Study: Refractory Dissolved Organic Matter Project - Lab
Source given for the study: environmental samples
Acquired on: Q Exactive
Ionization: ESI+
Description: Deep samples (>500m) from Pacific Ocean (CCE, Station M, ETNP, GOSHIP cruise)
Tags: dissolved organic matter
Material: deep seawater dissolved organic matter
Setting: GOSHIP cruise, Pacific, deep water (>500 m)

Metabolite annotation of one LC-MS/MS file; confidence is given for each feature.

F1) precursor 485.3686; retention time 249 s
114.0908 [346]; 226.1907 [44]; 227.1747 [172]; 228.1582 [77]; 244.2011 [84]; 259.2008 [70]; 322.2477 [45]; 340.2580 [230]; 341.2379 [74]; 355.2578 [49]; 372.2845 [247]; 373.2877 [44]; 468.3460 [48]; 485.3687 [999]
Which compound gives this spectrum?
The ion is C25H49N4O5+. Estimated probability 0.94.
Assigned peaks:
  114.0908 C6H12NO+
  226.1907 C12H24N3O+
  227.1747 C12H23N2O2+
  228.1582 C12H22NO3+
  244.2011 C12H26N3O2+
  259.2008 C13H27N2O3+
  322.2477 C18H32N3O2+
  340.2580 C18H34N3O3+
  355.2578 C19H35N2O4+
  372.2845 C19H38N3O4+
  485.3687 precursor

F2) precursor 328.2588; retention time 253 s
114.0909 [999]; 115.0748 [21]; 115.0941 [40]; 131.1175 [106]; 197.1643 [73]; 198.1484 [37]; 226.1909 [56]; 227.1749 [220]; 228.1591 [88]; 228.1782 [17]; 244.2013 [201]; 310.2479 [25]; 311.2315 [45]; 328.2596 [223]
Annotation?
Ion C17H34N3O3+, likely [M+H]+ of C17H33N3O3; structure open. Class: Fatty Acyls. Estimated probability 0.93.
Assigned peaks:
  114.0909 C6H12NO+
  131.1175 C6H15N2O+
  197.1643 C11H21N2O+
  226.1909 C12H24N3O+
  227.1749 C12H23N2O2+
  228.1591 C12H22NO3+
  244.2013 C12H26N3O2+ (C5H8O lost)
  311.2315 C17H31N2O3+ (NH3 lost)
  328.2596 precursor
Possible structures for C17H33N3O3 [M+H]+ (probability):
  0.15 CCCCC(=O)NCCCCCC(=O)NCCCCCC(N)=O (in silico)
  0.85 something else

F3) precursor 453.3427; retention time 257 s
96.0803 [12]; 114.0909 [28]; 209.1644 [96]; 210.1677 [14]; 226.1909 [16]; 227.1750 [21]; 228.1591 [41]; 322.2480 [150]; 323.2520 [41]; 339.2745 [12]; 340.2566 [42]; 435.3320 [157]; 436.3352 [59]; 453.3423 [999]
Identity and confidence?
The ion is C24H45N4O4+. Class: Lactams. Estimated probability 0.98.
Assigned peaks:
  96.0803 C6H10N+
  114.0909 C6H12NO+
  209.1644 C12H21N2O+
  226.1909 C12H24N3O+
  227.1750 C12H23N2O2+
  228.1591 C12H22NO3+
  322.2480 C18H32N3O2+
  339.2745 C18H35N4O2+
  435.3320 C24H43N4O3+ (H2O lost)
  453.3423 precursor

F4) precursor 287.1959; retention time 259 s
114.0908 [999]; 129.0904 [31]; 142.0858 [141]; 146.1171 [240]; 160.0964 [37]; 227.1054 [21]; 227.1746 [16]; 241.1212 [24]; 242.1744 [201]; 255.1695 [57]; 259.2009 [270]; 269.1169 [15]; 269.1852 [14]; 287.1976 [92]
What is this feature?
Ion C14H27N2O4+, likely [M+H]+ of C14H26N2O4; structure open. Class: Carboxylic acids and derivatives. Estimated probability 0.95.
Assigned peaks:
  114.0908 C6H12NO+
  142.0858 C7H12NO2+
  146.1171 C7H16NO2+
  242.1744 C13H24NO3+ (CH3NO lost)
  255.1695 C13H23N2O3+ (CH4O lost)
  259.2009 C13H27N2O3+ (CO lost)
  287.1976 precursor
Possible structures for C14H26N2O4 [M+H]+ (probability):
  0.16 COC(=O)CCCCCNC(=O)CCCCCNC=O (in silico)
  0.84 something else

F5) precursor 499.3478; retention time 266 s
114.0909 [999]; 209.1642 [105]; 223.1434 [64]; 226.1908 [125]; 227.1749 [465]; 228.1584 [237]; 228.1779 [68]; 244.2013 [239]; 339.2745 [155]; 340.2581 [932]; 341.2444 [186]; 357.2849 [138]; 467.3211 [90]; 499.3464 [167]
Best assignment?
Ion C25H47N4O6+, likely [M+H]+ of C25H46N4O6; structure open. Estimated probability 0.97.
Assigned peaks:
  114.0909 C6H12NO+
  209.1642 C12H21N2O+
  223.1434 C12H19N2O2+
  226.1908 C12H24N3O+
  227.1749 C12H23N2O2+
  228.1584 C12H22NO3+
  244.2013 C12H26N3O2+
  339.2745 C18H35N4O2+
  340.2581 C18H34N3O3+
  357.2849 C18H37N4O3+
  467.3211 C24H43N4O5+ (CH4O lost)
  499.3464 precursor
Possible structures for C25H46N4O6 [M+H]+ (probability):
  0.14 COC(=O)CCCCC(=O)NCCCCCC(=O)NCCCCCC(=O)NCCCCCC(N)=O (in silico)
  0.86 something else

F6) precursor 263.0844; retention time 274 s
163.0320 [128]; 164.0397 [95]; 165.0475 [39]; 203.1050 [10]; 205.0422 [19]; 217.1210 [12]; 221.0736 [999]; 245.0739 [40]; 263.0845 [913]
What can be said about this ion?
Ion C13H15N2O2S+, likely [M+H]+ of C13H14N2O2S; structure open. Estimated probability 0.98.
Assigned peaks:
  163.0320 C8H7N2S+
  221.0736 C11H13N2OS+ (C2H2O lost)
  245.0739 C13H13N2OS+ (H2O lost)
  263.0845 precursor

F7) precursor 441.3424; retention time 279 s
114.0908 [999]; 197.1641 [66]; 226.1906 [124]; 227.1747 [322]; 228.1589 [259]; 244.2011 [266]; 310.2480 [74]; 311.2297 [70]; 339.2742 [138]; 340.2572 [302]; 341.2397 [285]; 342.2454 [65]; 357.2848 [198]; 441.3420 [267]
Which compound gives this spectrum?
Tentative composition C23H45N4O4+. Estimated probability 0.68.
Assigned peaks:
  114.0908 C6H12NO+
  197.1641 C11H21N2O+
  226.1906 C12H24N3O+
  227.1747 C12H23N2O2+
  228.1589 C12H22NO3+
  244.2011 C12H26N3O2+
  310.2480 C17H32N3O2+
  339.2742 C18H35N4O2+
  340.2572 C18H34N3O3+
  357.2848 C18H37N4O3+ (C5H8O lost)
  441.3420 precursor

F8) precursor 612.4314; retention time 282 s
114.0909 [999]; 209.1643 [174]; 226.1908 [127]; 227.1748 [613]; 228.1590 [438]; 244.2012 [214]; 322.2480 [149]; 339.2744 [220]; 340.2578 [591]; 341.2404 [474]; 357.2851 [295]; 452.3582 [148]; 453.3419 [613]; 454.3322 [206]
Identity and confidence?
Ion C31H58N5O7+, likely [M+H]+ of C31H57N5O7; structure open. Estimated probability 0.96.
Assigned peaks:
  114.0909 C6H12NO+
  209.1643 C12H21N2O+
  226.1908 C12H24N3O+
  227.1748 C12H23N2O2+
  228.1590 C12H22NO3+
  244.2012 C12H26N3O2+
  322.2480 C18H32N3O2+
  339.2744 C18H35N4O2+
  340.2578 C18H34N3O3+
  341.2404 C16H31N5O3+•
  357.2851 C18H37N4O3+
  452.3582 C24H46N5O3+
  453.3419 C24H45N4O4+
Possible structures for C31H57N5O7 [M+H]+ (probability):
  0.10 COC(=O)CCCCC(=O)NCCCCCC(=O)NCCCCCC(=O)NCCCCCC(=O)NCCCCCC(N)=O (in silico)
  0.90 something else

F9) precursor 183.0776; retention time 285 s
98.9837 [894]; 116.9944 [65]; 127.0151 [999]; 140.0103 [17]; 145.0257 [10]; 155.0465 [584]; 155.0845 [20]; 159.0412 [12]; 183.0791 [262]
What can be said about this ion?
C6H15O4P, seen as [M+H]+; assigned to Triethyl phosphate, CCOP(=O)(OCC)OCC. Class: Organic phosphoric acids and derivatives. Estimated probability 0.97.
Assigned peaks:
  98.9837 H4O4P+ (C6H12 lost)
  127.0151 C2H8O4P+ (C4H8 lost)
  155.0465 C4H12O4P+ (C2H4 lost)
  183.0791 precursor
Possible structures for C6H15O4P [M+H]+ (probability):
  0.97 Triethyl phosphate, CCOP(=O)(OCC)OCC
  0.03 something else

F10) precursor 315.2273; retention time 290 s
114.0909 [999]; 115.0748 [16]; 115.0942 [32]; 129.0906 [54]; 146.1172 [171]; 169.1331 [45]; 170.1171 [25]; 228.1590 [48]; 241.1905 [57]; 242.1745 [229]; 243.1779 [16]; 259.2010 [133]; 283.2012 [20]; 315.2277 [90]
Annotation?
Ion C16H31N2O4+, likely [M+H]+ of C16H30N2O4; structure open. Class: Fatty Acyls. Estimated probability 0.98.
Assigned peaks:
  114.0909 C6H12NO+
  129.0906 C7H13O2+
  146.1172 C7H16NO2+
  169.1331 C9H17N2O+
  228.1590 C12H22NO3+ (C4H9NO lost)
  241.1905 C13H25N2O2+ (C3H6O2 lost)
  242.1745 C13H24NO3+ (C3H7NO lost)
  259.2010 C13H27N2O3+ (C3H4O lost)
  315.2277 precursor
Possible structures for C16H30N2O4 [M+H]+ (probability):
  0.13 CCC(=O)NCCCCCC(=O)NCCCCCC(=O)OC (in silico)
  0.87 something else

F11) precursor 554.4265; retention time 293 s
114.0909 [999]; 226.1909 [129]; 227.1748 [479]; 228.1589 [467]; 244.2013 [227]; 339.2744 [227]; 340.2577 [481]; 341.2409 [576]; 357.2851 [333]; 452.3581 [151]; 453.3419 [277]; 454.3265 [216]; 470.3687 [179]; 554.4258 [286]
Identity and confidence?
Ion C29H56N5O5+, likely [M+H]+ of C29H55N5O5; structure open. Estimated probability 0.96.
Assigned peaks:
  114.0909 C6H12NO+
  226.1909 C12H24N3O+
  227.1748 C12H23N2O2+
  228.1589 C12H22NO3+
  244.2013 C12H26N3O2+
  339.2744 C18H35N4O2+
  340.2577 C18H34N3O3+
  357.2851 C18H37N4O3+
  452.3581 C24H46N5O3+
  453.3419 C24H45N4O4+
  454.3265 C24H44N3O5+
  470.3687 C24H48N5O4+ (C5H8O lost)
  554.4258 precursor

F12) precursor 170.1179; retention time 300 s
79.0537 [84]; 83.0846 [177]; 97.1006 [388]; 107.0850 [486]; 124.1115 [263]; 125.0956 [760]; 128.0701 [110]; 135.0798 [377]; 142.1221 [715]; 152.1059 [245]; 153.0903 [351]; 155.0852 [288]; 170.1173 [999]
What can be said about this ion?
The ion is C9H16NO2+. Estimated probability 1.00.
Assigned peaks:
  79.0537 C6H7+ (C3H9NO2 lost)
  83.0846 C6H11+ (C3H5NO2 lost)
  97.1006 C7H13+ (C2H3NO2 lost)
  107.0850 C8H11+ (CH5NO2 lost)
  124.1115 C8H14N+ (CH2O2 lost)
  125.0956 C8H13O+ (CH3NO lost)
  128.0701 C6H10NO2+ (C3H6 lost)
  135.0798 C9H11O+ (H2O + NH3 lost)
  142.1221 C8H16NO+ (CO lost)
  152.1059 C9H14NO+ (H2O lost)
  153.0903 C9H13O2+ (NH3 lost)
  170.1173 precursor
Possible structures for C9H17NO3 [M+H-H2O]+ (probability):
  0.10 9-amino-9-oxononanoic acid, NC(=O)CCCCCCCC(=O)O
  0.90 something else

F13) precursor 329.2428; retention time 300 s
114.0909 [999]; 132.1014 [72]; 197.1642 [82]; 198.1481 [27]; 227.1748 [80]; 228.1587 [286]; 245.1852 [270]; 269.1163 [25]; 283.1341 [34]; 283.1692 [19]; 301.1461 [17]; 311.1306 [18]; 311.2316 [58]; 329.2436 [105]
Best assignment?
Ion C17H33N2O4+, likely [M+H]+ of C17H32N2O4; structure open. Class: Fatty Acyls. Estimated probability 0.96.
Assigned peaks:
  114.0909 C6H12NO+
  132.1014 C6H14NO2+
  197.1642 C11H21N2O+
  227.1748 C12H23N2O2+
  228.1587 C12H22NO3+
  245.1852 C12H25N2O3+ (C5H8O lost)
  311.2316 C17H31N2O3+ (H2O lost)
  329.2436 precursor
Possible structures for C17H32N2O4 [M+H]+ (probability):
  0.10 CCCCC(=O)NCCCCCC(=O)NCCCCCC(=O)O (in silico)
  0.05 CC(C)CC(=O)NCCCCCC(=O)NCCCCCC(=O)O (in silico)
  0.85 something else

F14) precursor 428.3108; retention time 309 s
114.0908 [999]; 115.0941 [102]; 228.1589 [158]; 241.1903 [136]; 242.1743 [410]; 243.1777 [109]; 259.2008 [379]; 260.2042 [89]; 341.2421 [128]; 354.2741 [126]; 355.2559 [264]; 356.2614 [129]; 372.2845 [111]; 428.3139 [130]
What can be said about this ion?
Ion C22H42N3O5+, likely [M+H]+ of C22H41N3O5; structure open. Estimated probability 0.94.
Assigned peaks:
  114.0908 C6H12NO+
  228.1589 C12H22NO3+
  241.1903 C13H25N2O2+
  242.1743 C13H24NO3+
  259.2008 C13H27N2O3+
  341.2421 C18H33N2O4+ (C4H9NO lost)
  354.2741 C19H36N3O3+ (C3H6O2 lost)
  372.2845 C19H38N3O4+ (C3H4O lost)
  428.3139 precursor
Possible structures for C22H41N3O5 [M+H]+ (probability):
  0.17 CCC(=O)NCCCCCC(=O)NCCCCCC(=O)NCCCCCC(=O)OC (in silico)
  0.83 something else

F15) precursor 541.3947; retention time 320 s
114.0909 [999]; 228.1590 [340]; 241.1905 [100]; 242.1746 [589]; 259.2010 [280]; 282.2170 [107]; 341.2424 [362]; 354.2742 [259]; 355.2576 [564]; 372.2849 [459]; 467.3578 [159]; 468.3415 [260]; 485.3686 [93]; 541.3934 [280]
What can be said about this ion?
Ion C28H53N4O6+, likely [M+H]+ of C28H52N4O6; structure open. Class: Fatty Acyls. Estimated probability 1.00.
Assigned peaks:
  114.0909 C6H12NO+
  228.1590 C12H22NO3+
  241.1905 C13H25N2O2+
  242.1746 C13H24NO3+
  259.2010 C13H27N2O3+
  282.2170 C15H28N3O2+
  341.2424 C18H33N2O4+
  354.2742 C19H36N3O3+
  355.2576 C19H35N2O4+
  372.2849 C19H38N3O4+
  467.3578 C25H47N4O4+ (C3H6O2 lost)
  468.3415 C25H46N3O5+ (C3H7NO lost)
  541.3934 precursor
Possible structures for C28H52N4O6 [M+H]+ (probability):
  0.10 CCC(=O)NCCCCCC(=O)NCCCCCC(=O)NCCCCCC(=O)NCCCCCC(=O)OC (in silico)
  0.90 something else

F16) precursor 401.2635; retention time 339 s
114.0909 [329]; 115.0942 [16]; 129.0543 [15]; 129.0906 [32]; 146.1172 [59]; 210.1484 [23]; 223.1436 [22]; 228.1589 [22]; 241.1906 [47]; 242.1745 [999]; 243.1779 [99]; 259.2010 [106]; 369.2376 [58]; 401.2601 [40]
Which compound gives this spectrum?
Ion C20H37N2O6+, likely [M+H]+ of C20H36N2O6; structure open. Class: Fatty Acyls. Estimated probability 0.99.
Assigned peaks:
  114.0909 C6H12NO+
  146.1172 C7H16NO2+
  241.1906 C13H25N2O2+
  242.1745 C13H24NO3+
  259.2010 C13H27N2O3+
  369.2376 C19H33N2O5+ (CH4O lost)
  401.2601 precursor
Possible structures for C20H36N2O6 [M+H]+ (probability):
  0.14 COC(=O)CCCCCNC(=O)CCCCCNC(=O)CCCCC(=O)OC (in silico)
  0.86 something else

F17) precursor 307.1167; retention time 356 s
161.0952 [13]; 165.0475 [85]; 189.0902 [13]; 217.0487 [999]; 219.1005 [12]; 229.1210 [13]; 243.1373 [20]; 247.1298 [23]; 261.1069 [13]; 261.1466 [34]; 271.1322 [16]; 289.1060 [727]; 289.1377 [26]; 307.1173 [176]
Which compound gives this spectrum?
Ion C16H19O6+, likely [M+H]+ of C16H18O6; structure open. Estimated probability 0.93.
Assigned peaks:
  217.0487 C12H9O4+ (C4H10O2 lost)
  289.1060 C16H17O5+ (H2O lost)
  307.1173 precursor

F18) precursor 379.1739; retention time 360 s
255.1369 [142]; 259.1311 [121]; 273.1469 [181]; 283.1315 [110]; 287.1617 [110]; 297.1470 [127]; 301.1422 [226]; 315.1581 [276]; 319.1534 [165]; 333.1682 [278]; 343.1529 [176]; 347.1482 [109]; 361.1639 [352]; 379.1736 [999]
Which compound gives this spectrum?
Ion C20H27O7+, likely [M+H]+ of C20H26O7; structure open. Estimated probability 0.97.
Assigned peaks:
  255.1369 C17H19O2+
  259.1311 C16H19O3+
  273.1469 C17H21O3+
  283.1315 C18H19O3+ (C2H8O4 lost)
  297.1470 C19H21O3+ (CH6O4 lost)
  301.1422 C18H21O4+ (C2H6O3 lost)
  315.1581 C19H23O4+ (CH2O2 + H2O lost)
  319.1534 C18H23O5+ (C2H4O2 lost)
  333.1682 C19H25O5+ (CH2O2 lost)
  343.1529 C20H23O5+ (2 H2O lost)
  347.1482 C19H23O6+ (CH4O lost)
  361.1639 C20H25O6+ (H2O lost)
  379.1736 precursor

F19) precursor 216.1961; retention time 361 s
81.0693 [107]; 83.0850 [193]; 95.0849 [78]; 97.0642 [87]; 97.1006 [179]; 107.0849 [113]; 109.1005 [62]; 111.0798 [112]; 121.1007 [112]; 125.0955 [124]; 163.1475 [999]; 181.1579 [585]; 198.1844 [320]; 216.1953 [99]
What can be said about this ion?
The ion is C12H26NO2+. Estimated probability 1.00.
Assigned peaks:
  81.0693 C6H9+
  83.0850 C6H11+
  95.0849 C7H11+
  97.0642 C6H9O+
  97.1006 C7H13+
  107.0849 C8H11+
  109.1005 C8H13+
  111.0798 C7H11O+
  121.1007 C9H13+ (C3H13NO2 lost)
  163.1475 C12H19+ (2 H2O + NH3 lost)
  181.1579 C12H21O+ (H2O + NH3 lost)
  198.1844 C12H24NO+ (H2O lost)
  216.1953 precursor

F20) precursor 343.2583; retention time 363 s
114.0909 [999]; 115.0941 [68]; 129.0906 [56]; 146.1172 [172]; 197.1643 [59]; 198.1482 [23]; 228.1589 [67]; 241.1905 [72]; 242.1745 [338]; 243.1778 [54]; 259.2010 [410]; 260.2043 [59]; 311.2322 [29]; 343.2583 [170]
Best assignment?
Ion C18H35N2O4+, likely [M+H]+ of C18H34N2O4; structure open. Class: Fatty Acyls. Estimated probability 0.99.
Assigned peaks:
  114.0909 C6H12NO+
  129.0906 C7H13O2+
  146.1172 C7H16NO2+
  197.1643 C11H21N2O+
  228.1589 C12H22NO3+
  241.1905 C13H25N2O2+
  242.1745 C13H24NO3+
  259.2010 C13H27N2O3+ (C5H8O lost)
  343.2583 precursor

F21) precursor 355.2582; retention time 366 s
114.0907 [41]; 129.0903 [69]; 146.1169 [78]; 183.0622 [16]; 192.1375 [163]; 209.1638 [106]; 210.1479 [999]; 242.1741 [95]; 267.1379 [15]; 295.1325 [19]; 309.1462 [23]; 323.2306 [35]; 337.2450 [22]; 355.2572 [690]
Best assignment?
The ion is C19H35N2O4+. Estimated probability 0.99.
Assigned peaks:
  114.0907 C6H12NO+
  129.0903 C7H13O2+
  146.1169 C7H16NO2+
  192.1375 C12H18NO+
  209.1638 C12H21N2O+
  210.1479 C12H20NO2+
  242.1741 C13H24NO3+
  355.2572 precursor

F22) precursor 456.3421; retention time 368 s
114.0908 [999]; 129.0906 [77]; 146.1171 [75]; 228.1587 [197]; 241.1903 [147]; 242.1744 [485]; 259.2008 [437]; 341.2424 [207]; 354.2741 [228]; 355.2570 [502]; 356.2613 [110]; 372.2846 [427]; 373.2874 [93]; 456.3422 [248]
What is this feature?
Ion C24H46N3O5+, likely [M+H]+ of C24H45N3O5; structure open. Class: Fatty Acyls. Estimated probability 0.97.
Assigned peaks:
  114.0908 C6H12NO+
  129.0906 C7H13O2+
  146.1171 C7H16NO2+
  228.1587 C12H22NO3+
  241.1903 C13H25N2O2+
  242.1744 C13H24NO3+
  259.2008 C13H27N2O3+
  341.2424 C18H33N2O4+
  354.2741 C19H36N3O3+
  355.2570 C19H35N2O4+
  372.2846 C19H38N3O4+ (C5H8O lost)
  456.3422 precursor

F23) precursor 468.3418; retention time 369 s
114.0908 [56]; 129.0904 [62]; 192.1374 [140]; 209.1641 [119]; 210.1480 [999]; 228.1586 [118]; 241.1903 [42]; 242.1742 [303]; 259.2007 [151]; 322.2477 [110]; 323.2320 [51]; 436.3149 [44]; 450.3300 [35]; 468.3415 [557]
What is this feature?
Tentative composition C25H46N3O5+. Estimated probability 0.89.
Assigned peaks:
  114.0908 C6H12NO+
  129.0904 C7H13O2+
  192.1374 C12H18NO+
  209.1641 C12H21N2O+
  210.1480 C12H20NO2+
  228.1586 C12H22NO3+
  241.1903 C13H25N2O2+
  242.1742 C13H24NO3+
  259.2007 C13H27N2O3+
  322.2477 C18H32N3O2+
  323.2320 C18H31N2O3+
  436.3149 C24H42N3O4+ (CH4O lost)
  468.3415 precursor

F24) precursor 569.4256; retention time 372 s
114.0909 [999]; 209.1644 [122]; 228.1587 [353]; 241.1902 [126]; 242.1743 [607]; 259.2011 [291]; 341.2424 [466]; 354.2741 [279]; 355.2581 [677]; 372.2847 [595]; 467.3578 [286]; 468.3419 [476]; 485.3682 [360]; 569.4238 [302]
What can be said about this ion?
Ion C30H57N4O6+, likely [M+H]+ of C30H56N4O6; structure open. Class: Fatty Acyls. Estimated probability 0.98.
Assigned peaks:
  114.0909 C6H12NO+
  209.1644 C12H21N2O+
  228.1587 C12H22NO3+
  241.1902 C13H25N2O2+
  242.1743 C13H24NO3+
  259.2011 C13H27N2O3+
  341.2424 C18H33N2O4+
  354.2741 C19H36N3O3+
  355.2581 C19H35N2O4+
  372.2847 C19H38N3O4+
  467.3578 C25H47N4O4+
  468.3419 C25H46N3O5+
  485.3682 C25H49N4O5+ (C5H8O lost)
  569.4238 precursor
Possible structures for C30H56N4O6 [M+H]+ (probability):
  0.14 CCCCC(=O)NCCCCCC(=O)NCCCCCC(=O)NCCCCCC(=O)NCCCCCC(=O)OC (in silico)
  0.86 something else

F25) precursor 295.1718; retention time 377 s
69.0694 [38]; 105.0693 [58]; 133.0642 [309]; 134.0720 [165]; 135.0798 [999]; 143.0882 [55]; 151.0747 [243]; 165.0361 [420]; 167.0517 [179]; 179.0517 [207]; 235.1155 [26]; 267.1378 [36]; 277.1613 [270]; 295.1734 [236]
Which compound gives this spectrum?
Tentative composition C17H27O2S+. Estimated probability 0.79.
Assigned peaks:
  105.0693 C8H9+
  133.0642 C9H9O+
  134.0720 C9H10O+•
  135.0798 C9H11O+
  143.0882 C8H15S+
  151.0747 C9H11O2+
  165.0361 C9H9OS+
  167.0517 C9H11OS+
  179.0517 C10H11OS+
  277.1613 C17H25OS+ (H2O lost)
  295.1734 precursor

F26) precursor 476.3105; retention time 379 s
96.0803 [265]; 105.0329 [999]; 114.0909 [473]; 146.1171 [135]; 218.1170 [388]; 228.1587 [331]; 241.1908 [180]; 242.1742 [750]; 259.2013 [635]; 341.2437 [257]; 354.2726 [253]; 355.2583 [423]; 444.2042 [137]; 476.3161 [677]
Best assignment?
Ion C26H42N3O5+, likely [M+H]+ of C26H41N3O5; structure open. Estimated probability 0.99.
Assigned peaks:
  96.0803 C6H10N+
  105.0329 C7H5O+
  114.0909 C6H12NO+
  146.1171 C7H16NO2+
  218.1170 C13H16NO2+
  228.1587 C12H22NO3+
  241.1908 C13H25N2O2+
  242.1742 C13H24NO3+
  259.2013 C13H27N2O3+
  341.2437 C21H31N3O+•
  354.2726 C19H36N3O3+
  355.2583 C19H35N2O4+
Possible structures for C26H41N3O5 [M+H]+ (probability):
  0.23 COC(=O)CCCCCNC(=O)CCCCCNC(=O)CCCCCNC(=O)c1ccccc1 (in silico)
  0.77 something else

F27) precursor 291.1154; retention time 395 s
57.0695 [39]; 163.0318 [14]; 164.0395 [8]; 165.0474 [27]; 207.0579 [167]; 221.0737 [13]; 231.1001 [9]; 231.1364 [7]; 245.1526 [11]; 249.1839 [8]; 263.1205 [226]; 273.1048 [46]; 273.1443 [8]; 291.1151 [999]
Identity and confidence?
Ion C15H19N2O2S+, likely [M+H]+ of C15H18N2O2S; structure open. Estimated probability 0.99.
Assigned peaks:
  57.0695 C4H9+
  163.0318 C8H7N2S+
  165.0474 C8H9N2S+
  207.0579 C10H11N2OS+ (C5H8O lost)
  221.0737 C11H13N2OS+ (C4H6O lost)
  263.1205 C14H19N2OS+ (CO lost)
  273.1048 C15H17N2OS+ (H2O lost)
  291.1151 precursor

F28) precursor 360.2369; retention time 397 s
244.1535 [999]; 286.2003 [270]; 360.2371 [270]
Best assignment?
The ion is C18H34NO6+. Estimated probability 0.99.
Assigned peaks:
  244.1535 C12H22NO4+
  286.2003 C15H28NO4+ (C3H6O2 lost)
  360.2371 precursor

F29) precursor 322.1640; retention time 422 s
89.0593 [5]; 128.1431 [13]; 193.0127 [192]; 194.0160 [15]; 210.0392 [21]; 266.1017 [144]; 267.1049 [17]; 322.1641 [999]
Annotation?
Tentative composition C17H24NO5+. Estimated probability 0.79.
Assigned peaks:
  128.1431 C8H18N+
  193.0127 C9H5O5+
  210.0392 C9H8NO5+
  266.1017 C13H16NO5+ (C4H8 lost)
  322.1641 precursor

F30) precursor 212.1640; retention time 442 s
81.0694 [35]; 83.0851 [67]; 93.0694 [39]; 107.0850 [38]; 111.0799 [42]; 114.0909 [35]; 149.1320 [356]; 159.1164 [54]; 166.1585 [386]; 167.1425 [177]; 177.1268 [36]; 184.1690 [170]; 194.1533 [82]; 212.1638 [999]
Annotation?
The ion is C12H22NO2+. Estimated probability 1.00.
Assigned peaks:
  81.0694 C6H9+
  83.0851 C6H11+
  93.0694 C7H9+
  107.0850 C8H11+
  111.0799 C7H11O+
  114.0909 C6H12NO+ (C6H10O lost)
  149.1320 C11H17+ (CH5NO2 lost)
  159.1164 C12H15+ (2 H2O + NH3 lost)
  166.1585 C11H20N+ (CH2O2 lost)
  167.1425 C11H19O+ (CH3NO lost)
  177.1268 C12H17O+ (H2O + NH3 lost)
  184.1690 C11H22NO+ (CO lost)
  194.1533 C12H20NO+ (H2O lost)
  212.1638 precursor

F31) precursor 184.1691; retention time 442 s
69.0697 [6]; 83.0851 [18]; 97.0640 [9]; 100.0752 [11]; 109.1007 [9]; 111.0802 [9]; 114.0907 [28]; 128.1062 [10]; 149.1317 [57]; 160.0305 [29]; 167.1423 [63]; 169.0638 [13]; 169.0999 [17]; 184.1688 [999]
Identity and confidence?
The ion is C11H22NO+. Estimated probability 1.00. May be an in-source fragment of F30.
Assigned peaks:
  69.0697 C5H9+
  83.0851 C6H11+
  97.0640 C6H9O+ (C5H13N lost)
  100.0752 C5H10NO+ (C6H12 lost)
  109.1007 C8H13+ (C3H9NO lost)
  111.0802 C7H11O+ (C4H11N lost)
  114.0907 C6H12NO+ (C5H10 lost)
  128.1062 C7H14NO+ (C4H8 lost)
  149.1317 C11H17+ (H2O + NH3 lost)
  167.1423 C11H19O+ (NH3 lost)
  184.1688 precursor

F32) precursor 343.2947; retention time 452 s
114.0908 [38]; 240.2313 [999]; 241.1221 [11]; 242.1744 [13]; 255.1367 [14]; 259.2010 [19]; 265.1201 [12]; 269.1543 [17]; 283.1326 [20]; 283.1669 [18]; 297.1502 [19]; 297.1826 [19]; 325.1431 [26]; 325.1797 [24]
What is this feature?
The ion is C19H39N2O3+. Class: Carboxylic acids and derivatives. Estimated probability 1.00.
Assigned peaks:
  240.2313 C15H30NO+

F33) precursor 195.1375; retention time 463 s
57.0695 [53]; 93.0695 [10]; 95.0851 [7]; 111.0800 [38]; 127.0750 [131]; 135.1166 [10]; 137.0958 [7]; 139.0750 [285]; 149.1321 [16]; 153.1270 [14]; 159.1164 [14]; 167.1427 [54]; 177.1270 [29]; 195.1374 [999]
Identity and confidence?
The ion is C12H19O2+. Estimated probability 1.00.
Assigned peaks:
  57.0695 C4H9+
  111.0800 C7H11O+ (C5H8O lost)
  127.0750 C7H11O2+ (C5H8 lost)
  139.0750 C8H11O2+ (C4H8 lost)
  149.1321 C11H17+ (CH2O2 lost)
  153.1270 C10H17O+ (C2H2O lost)
  159.1164 C12H15+ (2 H2O lost)
  167.1427 C11H19O+ (CO lost)
  177.1270 C12H17O+ (H2O lost)
  195.1374 precursor
